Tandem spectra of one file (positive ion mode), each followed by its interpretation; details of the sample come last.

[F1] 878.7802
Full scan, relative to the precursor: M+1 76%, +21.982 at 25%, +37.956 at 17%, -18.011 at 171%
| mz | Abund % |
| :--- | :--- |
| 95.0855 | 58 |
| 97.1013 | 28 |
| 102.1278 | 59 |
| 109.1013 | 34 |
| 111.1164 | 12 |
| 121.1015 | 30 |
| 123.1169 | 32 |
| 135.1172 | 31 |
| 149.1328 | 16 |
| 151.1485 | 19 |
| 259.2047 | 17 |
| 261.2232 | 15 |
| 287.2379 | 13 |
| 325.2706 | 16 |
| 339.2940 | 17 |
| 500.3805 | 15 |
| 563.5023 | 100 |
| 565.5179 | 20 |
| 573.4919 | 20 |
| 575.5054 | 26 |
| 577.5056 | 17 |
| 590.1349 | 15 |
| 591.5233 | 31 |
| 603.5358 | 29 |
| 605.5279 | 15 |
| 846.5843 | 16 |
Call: Ion formula C54H104NO7+; adduct and structure open. Class: Glycerolipids. RT 1218 s. Collision energy 30.
Peak formulas, by exact mass: 577.5056 C36H67NO4+•; 565.5179 C36H69O4+; 563.5023 C36H67O4+; 259.2047 C18H27O+; 151.1485 C11H19+; 149.1328 C11H17+; 135.1172 C10H15+; 123.1169 C9H15+; 121.1015 C9H13+; 111.1164 C8H15+; 109.1013 C8H13+; 97.1013 C7H13+; 95.0855 C7H11+

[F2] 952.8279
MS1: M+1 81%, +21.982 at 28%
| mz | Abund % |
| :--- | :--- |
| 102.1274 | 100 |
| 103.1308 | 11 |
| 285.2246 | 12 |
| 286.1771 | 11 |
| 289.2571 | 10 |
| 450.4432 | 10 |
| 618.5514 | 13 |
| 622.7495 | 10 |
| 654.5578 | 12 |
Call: Not annotated. RT 1219 s. Collision energy 30.

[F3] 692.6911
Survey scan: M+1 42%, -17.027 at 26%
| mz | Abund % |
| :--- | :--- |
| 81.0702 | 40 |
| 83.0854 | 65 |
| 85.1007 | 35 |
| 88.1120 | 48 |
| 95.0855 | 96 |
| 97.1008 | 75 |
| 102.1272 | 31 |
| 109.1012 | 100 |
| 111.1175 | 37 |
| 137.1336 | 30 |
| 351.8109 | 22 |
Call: Ion formula probably C45H90NO3+. RT 1219 s. Collision energy 30.
Peak formulas, by exact mass: 111.1175 C8H15+; 109.1012 C8H13+; 97.1008 C7H13+; 95.0855 C7H11+; 85.1007 C6H13+; 83.0854 C6H11+; 81.0702 C6H9+

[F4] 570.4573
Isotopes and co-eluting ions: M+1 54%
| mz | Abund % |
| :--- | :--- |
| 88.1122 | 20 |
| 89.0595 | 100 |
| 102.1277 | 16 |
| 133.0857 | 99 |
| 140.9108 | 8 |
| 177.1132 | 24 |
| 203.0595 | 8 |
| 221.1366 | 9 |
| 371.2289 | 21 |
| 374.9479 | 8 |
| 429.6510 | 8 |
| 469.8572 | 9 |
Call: Likely formula C29H60O9 ([M+NH4]+, ion C29H64NO9+). Class: Organooxygen compounds. RT 1219 s. Collision energy 30.
Possible structures for C29H60O9 [M+NH4]+ (probability): CCCCCCCCCCCC(C)OCCOCCOCCOCCOCCOCCOCCOCCO: 0.26; CCCCCCCCCCCCCOCCOCCOCCOCCOCCOCCOCCOCCO: 0.14; CCCCCCCCCCC(CC)OCCOCCOCCOCCOCCOCCOCCOCCO (in silico): 0.04; CCCCCCC(CCCCCC)OCCOCCOCCOCCOCCOCCOCCOCCO (in silico): 0.03; other: 0.53
Peak formulas, by exact mass: 133.0857 C6H13O3+; 89.0595 C4H9O2+

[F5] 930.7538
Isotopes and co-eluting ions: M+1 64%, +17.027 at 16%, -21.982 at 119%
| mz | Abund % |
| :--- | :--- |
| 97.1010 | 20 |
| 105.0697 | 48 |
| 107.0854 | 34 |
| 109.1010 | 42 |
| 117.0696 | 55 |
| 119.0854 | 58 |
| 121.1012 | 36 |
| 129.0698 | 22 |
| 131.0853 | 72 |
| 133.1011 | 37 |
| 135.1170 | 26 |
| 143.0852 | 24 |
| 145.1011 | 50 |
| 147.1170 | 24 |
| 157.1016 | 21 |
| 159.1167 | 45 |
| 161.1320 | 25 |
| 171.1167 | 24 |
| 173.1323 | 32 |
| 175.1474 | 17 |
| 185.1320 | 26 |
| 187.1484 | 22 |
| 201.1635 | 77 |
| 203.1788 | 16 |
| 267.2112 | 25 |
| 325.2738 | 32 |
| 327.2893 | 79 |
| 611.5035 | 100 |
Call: Likely formula C60H96O6 ([M+NH4]+, ion C60H100NO6+). Class: Glycerolipids. RT 1219 s. Collision energy 30.
Peak formulas, by exact mass: 611.5035 C40H67O4+; 327.2893 C20H39O3+; 325.2738 C20H37O3+; 267.2112 C20H27+; 203.1788 C15H23+; 201.1635 C15H21+; 187.1484 C14H19+; 185.1320 C14H17+; 175.1474 C13H19+; 173.1323 C13H17+; 171.1167 C13H15+; 161.1320 C12H17+; 159.1167 C12H15+; 157.1016 C12H13+; 147.1170 C11H15+; 145.1011 C11H13+; 143.0852 C11H11+; 135.1170 C10H15+; 133.1011 C10H13+; 131.0853 C10H11+; 129.0698 C10H9+; 121.1012 C9H13+; 119.0854 C9H11+; 117.0696 C9H9+; 109.1010 C8H13+; 107.0854 C8H11+; 105.0697 C8H9+; 97.1010 C7H13+

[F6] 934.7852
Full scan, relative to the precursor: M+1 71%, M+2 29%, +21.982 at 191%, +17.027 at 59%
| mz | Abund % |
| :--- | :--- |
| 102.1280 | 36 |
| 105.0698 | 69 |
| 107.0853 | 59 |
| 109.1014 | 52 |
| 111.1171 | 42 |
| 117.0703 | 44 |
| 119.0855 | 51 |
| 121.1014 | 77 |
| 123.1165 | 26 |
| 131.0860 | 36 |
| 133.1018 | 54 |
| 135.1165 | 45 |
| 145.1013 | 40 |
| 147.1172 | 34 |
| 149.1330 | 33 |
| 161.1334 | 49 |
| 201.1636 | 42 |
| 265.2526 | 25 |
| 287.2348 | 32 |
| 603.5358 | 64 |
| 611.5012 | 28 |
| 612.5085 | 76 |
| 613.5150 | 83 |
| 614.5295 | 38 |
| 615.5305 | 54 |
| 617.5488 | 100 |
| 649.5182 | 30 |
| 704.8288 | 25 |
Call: Ion formula C60H104NO6+; adduct and structure open. Class: Glycerolipids. RT 1219 s. Collision energy 30.
Peak formulas, by exact mass: 649.5182 C43H69O4+; 617.5488 C40H73O4+; 614.5295 C43H68NO+; 612.5085 C40H68O4+•; 611.5012 C40H67O4+; 603.5358 C42H69NO+•; 265.2526 C18H33O+; 201.1636 C15H21+; 149.1330 C11H17+; 147.1172 C11H15+; 145.1013 C11H13+; 135.1165 C10H15+; 133.1018 C10H13+; 131.0860 C10H11+; 123.1165 C9H15+; 121.1014 C9H13+; 119.0855 C9H11+; 117.0703 C9H9+; 111.1171 C8H15+; 109.1014 C8H13+; 107.0853 C8H11+; 105.0698 C8H9+

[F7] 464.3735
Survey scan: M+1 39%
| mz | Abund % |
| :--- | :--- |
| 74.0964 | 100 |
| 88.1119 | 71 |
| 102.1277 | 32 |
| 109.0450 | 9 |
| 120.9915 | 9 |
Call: Ion formula C28H50NO4+; adduct and structure open. RT 1220 s. Collision energy 30.
Peak formulas, by exact mass: 102.1277 C6H16N+; 88.1119 C5H14N+; 74.0964 C4H12N+

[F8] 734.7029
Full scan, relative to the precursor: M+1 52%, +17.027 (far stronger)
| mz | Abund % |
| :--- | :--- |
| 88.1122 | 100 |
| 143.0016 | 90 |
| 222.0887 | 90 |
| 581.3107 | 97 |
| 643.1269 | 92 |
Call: No annotation. RT 1221 s. Collision energy 30.

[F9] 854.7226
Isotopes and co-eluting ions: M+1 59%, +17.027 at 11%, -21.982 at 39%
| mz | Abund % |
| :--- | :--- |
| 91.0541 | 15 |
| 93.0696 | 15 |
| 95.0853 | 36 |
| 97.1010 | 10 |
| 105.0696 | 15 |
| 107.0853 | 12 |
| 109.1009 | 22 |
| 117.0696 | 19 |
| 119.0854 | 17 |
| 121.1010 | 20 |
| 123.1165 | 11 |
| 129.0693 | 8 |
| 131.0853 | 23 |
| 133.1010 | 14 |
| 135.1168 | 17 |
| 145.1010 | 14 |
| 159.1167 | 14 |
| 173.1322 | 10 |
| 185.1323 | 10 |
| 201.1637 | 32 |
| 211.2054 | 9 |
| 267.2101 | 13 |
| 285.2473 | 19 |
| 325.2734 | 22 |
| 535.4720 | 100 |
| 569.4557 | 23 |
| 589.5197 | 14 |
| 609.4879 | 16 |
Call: triacylglycerol; TG 51:6; C54H92O6; [M+NH4]+. Sum composition; the individual chains are not resolved. RT 1221 s. Collision energy 30.
Peak formulas, by exact mass: 609.4879 C40H65O4+; 589.5197 C38H69O4+; 569.4557 C37H61O4+; 535.4720 C34H63O4+; 325.2734 C20H37O3+; 267.2101 C20H27+; 211.2054 C14H27O+; 201.1637 C15H21+; 185.1323 C14H17+; 173.1322 C13H17+; 159.1167 C12H15+; 145.1010 C11H13+; 135.1168 C10H15+; 133.1010 C10H13+; 131.0853 C10H11+; 129.0693 C10H9+; 123.1165 C9H15+; 121.1010 C9H13+; 119.0854 C9H11+; 117.0696 C9H9+; 109.1009 C8H13+; 107.0853 C8H11+; 105.0696 C8H9+; 97.1010 C7H13+; 95.0853 C7H11+; 93.0696 C7H9+; 91.0541 C7H7+

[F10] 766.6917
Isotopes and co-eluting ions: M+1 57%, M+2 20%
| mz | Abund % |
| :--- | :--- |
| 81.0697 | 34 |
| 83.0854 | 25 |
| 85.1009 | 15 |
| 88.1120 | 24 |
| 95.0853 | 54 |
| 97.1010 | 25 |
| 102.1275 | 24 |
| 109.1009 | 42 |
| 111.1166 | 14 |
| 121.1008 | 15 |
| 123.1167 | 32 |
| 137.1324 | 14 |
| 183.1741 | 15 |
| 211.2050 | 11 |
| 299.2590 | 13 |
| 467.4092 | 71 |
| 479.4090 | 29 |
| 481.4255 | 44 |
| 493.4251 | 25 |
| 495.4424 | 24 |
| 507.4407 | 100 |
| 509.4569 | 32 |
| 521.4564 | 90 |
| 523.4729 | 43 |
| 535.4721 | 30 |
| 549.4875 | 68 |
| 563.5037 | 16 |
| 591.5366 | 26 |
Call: Ion formula C47H92NO6+; adduct and structure open. Class: Glycerolipids. RT 1221 s. Collision energy 30.
Peak formulas, by exact mass: 563.5037 C36H67O4+; 549.4875 C35H65O4+; 535.4721 C34H63O4+; 521.4564 C33H61O4+; 509.4569 C32H61O4+; 507.4407 C32H59O4+; 493.4251 C31H57O4+; 481.4255 C30H57O4+; 479.4090 C30H55O4+; 467.4092 C29H55O4+; 211.2050 C14H27O+; 183.1741 C12H23O+; 137.1324 C10H17+; 123.1167 C9H15+; 121.1008 C9H13+; 111.1166 C8H15+; 109.1009 C8H13+; 97.1010 C7H13+; 95.0853 C7H11+; 85.1009 C6H13+; 83.0854 C6H11+; 81.0697 C6H9+

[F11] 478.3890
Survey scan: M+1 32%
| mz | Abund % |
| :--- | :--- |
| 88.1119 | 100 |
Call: Ion formula C29H52NO4+; adduct and structure open. RT 1221 s. Collision energy 30.
Peak formulas, by exact mass: 88.1119 C5H14N+

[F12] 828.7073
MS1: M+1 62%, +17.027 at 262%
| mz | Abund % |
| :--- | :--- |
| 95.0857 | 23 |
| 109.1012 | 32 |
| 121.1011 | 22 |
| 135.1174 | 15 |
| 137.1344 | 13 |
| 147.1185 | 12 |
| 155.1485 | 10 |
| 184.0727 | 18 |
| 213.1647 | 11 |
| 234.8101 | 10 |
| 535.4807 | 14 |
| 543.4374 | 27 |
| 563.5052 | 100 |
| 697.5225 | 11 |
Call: Ion formula C52H94NO6+; adduct and structure open. Class: Glycerolipids. RT 1222 s. Collision energy 30.
Peak formulas, by exact mass: 563.5052 C39H65NO+•; 184.0727 C9H12O4+•; 135.1174 C10H15+; 121.1011 C9H13+; 109.1012 C8H13+; 95.0857 C7H11+

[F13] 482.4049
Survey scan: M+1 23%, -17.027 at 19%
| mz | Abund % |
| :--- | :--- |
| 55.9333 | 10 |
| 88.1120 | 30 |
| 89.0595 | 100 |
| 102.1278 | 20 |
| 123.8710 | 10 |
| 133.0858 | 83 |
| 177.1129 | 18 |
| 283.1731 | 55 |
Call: Ion formula C25H56NO7+; adduct and structure open. Class: Organooxygen compounds. RT 1222 s. Collision energy 30.

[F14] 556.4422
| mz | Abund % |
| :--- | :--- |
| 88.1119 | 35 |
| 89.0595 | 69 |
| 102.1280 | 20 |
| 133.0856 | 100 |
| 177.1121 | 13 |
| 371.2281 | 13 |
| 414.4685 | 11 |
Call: Ion formula C28H62NO9+; adduct and structure open. Class: Organooxygen compounds. RT 1222 s. Collision energy 30.
Peak formulas, by exact mass: 177.1121 C8H17O4+; 133.0856 C6H13O3+; 89.0595 C4H9O2+

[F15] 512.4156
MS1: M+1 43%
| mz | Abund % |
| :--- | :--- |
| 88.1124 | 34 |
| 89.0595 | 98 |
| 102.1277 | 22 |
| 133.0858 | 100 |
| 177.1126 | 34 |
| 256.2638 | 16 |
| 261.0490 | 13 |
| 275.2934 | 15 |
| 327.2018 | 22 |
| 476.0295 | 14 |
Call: Ion formula C26H58NO8+; adduct and structure open. Class: Organooxygen compounds. RT 1222 s. Collision energy 30.
Peak formulas, by exact mass: 256.2638 C16H34NO+; 177.1126 C8H17O4+; 133.0858 C6H13O3+; 89.0595 C4H9O2+

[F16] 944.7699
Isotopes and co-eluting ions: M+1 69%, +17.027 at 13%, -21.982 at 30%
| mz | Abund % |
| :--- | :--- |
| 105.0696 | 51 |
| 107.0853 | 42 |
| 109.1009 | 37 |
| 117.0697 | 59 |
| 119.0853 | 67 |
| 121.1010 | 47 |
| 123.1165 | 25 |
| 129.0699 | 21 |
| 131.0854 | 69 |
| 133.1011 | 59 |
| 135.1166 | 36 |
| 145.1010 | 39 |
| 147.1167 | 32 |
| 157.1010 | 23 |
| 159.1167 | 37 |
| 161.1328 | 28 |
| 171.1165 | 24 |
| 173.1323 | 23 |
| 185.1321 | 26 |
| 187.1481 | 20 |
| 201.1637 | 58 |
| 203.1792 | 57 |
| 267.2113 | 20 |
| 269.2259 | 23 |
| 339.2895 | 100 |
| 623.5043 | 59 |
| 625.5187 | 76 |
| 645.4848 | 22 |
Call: Ion formula C61H102NO6+; adduct and structure open. Class: Glycerolipids. RT 1222 s. Collision energy 30.
Peak formulas, by exact mass: 645.4848 C43H65O4+; 625.5187 C41H69O4+; 623.5043 C44H65NO+•; 339.2895 C21H39O3+; 269.2259 C20H29+; 203.1792 C15H23+; 201.1637 C15H21+; 187.1481 C14H19+; 185.1321 C14H17+; 173.1323 C13H17+; 171.1165 C13H15+; 161.1328 C12H17+; 159.1167 C12H15+; 157.1010 C12H13+; 147.1167 C11H15+; 145.1010 C11H13+; 135.1166 C10H15+; 133.1011 C10H13+; 131.0854 C10H11+; 129.0699 C10H9+; 123.1165 C9H15+; 121.1010 C9H13+; 119.0853 C9H11+; 117.0697 C9H9+; 109.1009 C8H13+; 107.0853 C8H11+; 105.0696 C8H9+

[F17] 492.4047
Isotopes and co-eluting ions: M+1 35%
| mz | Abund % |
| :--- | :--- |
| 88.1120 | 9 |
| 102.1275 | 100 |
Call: Ion formula probably C30H54NO4+. RT 1223 s. Collision energy 30.
Peak formulas, by exact mass: 102.1275 C6H16N+; 88.1120 C5H14N+

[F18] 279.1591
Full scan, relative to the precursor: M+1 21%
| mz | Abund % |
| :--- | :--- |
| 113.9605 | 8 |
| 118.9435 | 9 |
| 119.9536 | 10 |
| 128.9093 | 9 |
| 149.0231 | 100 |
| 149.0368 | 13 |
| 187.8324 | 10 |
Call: Ion formula C16H23O4+; adduct and structure open. Class: Benzene and substituted derivatives. RT 1223 s. Collision energy 30.
Possible structures for C16H22O4 [M+H]+ (probability): Dibutyl phthalate, CCCCOC(=O)c1ccccc1C(=O)OCCCC: 0.15; Octyl hydrogen phthalate, CCCCCCCCOC(=O)c1ccccc1C(=O)O: 0.06; Diisobutyl phthalate, CC(C)COC(=O)c1ccccc1C(=O)OCC(C)C: 0.05; other: 0.74
Peak formulas, by exact mass: 149.0231 C8H5O3+ loss of C8H18O

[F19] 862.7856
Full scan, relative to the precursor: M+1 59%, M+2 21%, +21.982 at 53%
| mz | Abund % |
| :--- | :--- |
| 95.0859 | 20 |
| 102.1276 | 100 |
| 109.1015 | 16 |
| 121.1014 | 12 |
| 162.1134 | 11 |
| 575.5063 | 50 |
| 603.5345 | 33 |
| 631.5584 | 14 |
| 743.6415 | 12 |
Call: Ion formula C54H104NO6+; adduct and structure open. Class: Glycerolipids. RT 1224 s. Collision energy 30.
Peak formulas, by exact mass: 603.5345 C39H71O4+; 121.1014 C9H13+; 109.1015 C8H13+; 95.0859 C7H11+

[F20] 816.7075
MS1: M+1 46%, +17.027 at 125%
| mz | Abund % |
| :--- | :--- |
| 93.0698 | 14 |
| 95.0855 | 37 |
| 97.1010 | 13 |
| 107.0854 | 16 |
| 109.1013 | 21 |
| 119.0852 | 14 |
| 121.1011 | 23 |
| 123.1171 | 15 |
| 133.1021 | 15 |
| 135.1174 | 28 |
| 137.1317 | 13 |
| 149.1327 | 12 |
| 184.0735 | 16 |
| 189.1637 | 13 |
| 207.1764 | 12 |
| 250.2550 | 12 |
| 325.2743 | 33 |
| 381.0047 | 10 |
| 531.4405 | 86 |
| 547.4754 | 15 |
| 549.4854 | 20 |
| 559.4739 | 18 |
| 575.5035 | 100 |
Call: triacylglycerol; TG 48:4; C51H90O6; [M+NH4]+. Only the total of carbons and double bonds is known. RT 1224 s. Collision energy 30.
Peak formulas, by exact mass: 575.5035 C37H67O4+; 549.4854 C35H65O4+; 531.4405 C34H59O4+; 189.1637 C14H21+; 149.1327 C11H17+; 137.1317 C10H17+; 135.1174 C10H15+; 123.1171 C9H15+; 121.1011 C9H13+; 119.0852 C9H11+; 109.1013 C8H13+; 107.0854 C8H11+; 97.1010 C7H13+; 95.0855 C7H11+; 93.0698 C7H9+

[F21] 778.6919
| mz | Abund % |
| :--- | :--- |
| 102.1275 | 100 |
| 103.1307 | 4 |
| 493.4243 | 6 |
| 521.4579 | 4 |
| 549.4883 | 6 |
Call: Ion formula C48H92NO6+; adduct and structure open. Class: Glycerolipids. RT 1226 s. Collision energy 30.
Peak formulas, by exact mass: 549.4883 C35H65O4+; 493.4243 C31H57O4+

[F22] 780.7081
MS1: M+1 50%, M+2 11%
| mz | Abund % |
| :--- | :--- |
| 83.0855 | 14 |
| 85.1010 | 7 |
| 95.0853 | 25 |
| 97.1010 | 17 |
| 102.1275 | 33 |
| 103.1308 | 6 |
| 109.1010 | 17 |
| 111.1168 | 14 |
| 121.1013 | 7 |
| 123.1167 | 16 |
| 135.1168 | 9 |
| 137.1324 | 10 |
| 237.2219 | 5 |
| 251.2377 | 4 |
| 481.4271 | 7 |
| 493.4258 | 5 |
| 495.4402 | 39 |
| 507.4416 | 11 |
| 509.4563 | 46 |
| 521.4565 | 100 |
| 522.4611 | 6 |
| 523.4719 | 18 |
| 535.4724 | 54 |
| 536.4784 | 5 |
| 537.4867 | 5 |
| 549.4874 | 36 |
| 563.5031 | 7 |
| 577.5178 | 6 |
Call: Ion formula C48H94NO6+; adduct and structure open. Class: Glycerolipids. RT 1226 s. Collision energy 30.
Peak formulas, by exact mass: 577.5178 C37H69O4+; 563.5031 C36H67O4+; 549.4874 C35H65O4+; 537.4867 C34H65O4+; 535.4724 C34H63O4+; 523.4719 C33H63O4+; 521.4565 C33H61O4+; 509.4563 C32H61O4+; 495.4402 C31H59O4+; 493.4258 C31H57O4+; 137.1324 C10H17+; 135.1168 C10H15+; 123.1167 C9H15+; 121.1013 C9H13+; 111.1168 C8H15+; 109.1010 C8H13+; 97.1010 C7H13+; 95.0853 C7H11+; 85.1010 C6H13+; 83.0855 C6H11+

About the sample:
Organism: Caenorhabditis elegans
MS platform: Thermo Orbitrap ID-X Tribrid
Study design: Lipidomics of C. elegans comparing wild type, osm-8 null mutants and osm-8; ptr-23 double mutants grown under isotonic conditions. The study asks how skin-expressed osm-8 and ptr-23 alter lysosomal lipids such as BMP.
Run details: time: day 1 adult; material: whole worms (day 1 adults); method: positive mode lipidomics, C18; genotype: wild type; medium: NGM plates with OP50, 51 mM NaCl
Project: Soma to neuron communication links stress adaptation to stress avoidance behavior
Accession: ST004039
